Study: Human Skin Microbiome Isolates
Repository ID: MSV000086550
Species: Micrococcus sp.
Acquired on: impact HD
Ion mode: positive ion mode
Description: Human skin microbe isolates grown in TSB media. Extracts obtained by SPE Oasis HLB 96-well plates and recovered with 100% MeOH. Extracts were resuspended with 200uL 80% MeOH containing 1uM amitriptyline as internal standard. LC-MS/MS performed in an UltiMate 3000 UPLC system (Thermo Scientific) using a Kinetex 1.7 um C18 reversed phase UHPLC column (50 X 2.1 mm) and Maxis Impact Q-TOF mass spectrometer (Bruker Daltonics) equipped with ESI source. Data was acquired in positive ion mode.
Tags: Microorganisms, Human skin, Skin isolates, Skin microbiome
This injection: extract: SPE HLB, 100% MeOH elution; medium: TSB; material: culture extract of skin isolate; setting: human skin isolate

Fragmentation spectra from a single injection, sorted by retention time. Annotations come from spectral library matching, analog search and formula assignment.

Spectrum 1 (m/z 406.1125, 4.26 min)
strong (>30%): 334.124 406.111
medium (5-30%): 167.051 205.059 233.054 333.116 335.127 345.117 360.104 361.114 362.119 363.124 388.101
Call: Ion C19H19F2N3O3P+; neutral C19H18F2N3O3P, RDBE 12; structure open.

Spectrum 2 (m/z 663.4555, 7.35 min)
strong (>30%): 495.264 496.266 551.329 [C34H48O4P+]
medium (5-30%): 115.059 383.132 439.198 440.200 497.270 552.331 607.390 [C38H56O4P+ loss of C4H8] 608.394 663.456 [C42H64O4P+ (precursor)]
weak (<5%): 441.205 495.434
Call: Level 2: Tris(2,4-di-tert-butylphenyl)phosphate | C42H63O4P | [M+H]+ | CC(C)(C)c1ccc(OP(=O)(Oc2ccc(C(C)(C)C)cc2C(C)(C)C)Oc2ccc(C(C)(C)C)cc2C(C)(C)C)c(C(C)(C)C)c1 A positional isomer or stereoisomer could give the same spectrum.

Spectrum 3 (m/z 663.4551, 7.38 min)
strong (>30%): 439.198 495.264 496.267 551.327 [C34H48O4P+]
medium (5-30%): 115.060 383.133 440.202 495.436 497.270 552.329 553.331 607.391 [C38H56O4P+ loss of C4H8] 608.395 663.454 [C42H64O4P+ (precursor)]
weak (<5%): 351.291
Call: C42H63O4P, seen as [M+H]+. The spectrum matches Tris(2,4-di-tert-butylphenyl)phosphate, CC(C)(C)c1ccc(OP(=O)(Oc2ccc(C(C)(C)C)cc2C(C)(C)C)Oc2ccc(C(C)(C)C)cc2C(C)(C)C)c(C(C)(C)C)c1 (MSI level 2). A positional isomer or stereoisomer could give the same spectrum.

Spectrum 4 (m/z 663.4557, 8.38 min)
strong (>30%): 439.199 495.263 496.265 551.327 [C34H48O4P+]
medium (5-30%): 383.133 440.203 497.266 552.331 607.390 [C38H56O4P+ loss of C4H8] 608.393 663.456 [C42H64O4P+ (precursor)]
Call: Putatively Tris(2,4-di-tert-butylphenyl)phosphate (C42H63O4P, [M+H]+): CC(C)(C)c1ccc(OP(=O)(Oc2ccc(C(C)(C)C)cc2C(C)(C)C)Oc2ccc(C(C)(C)C)cc2C(C)(C)C)c(C(C)(C)C)c1. Belongs to Organic phosphoric acids and derivatives.
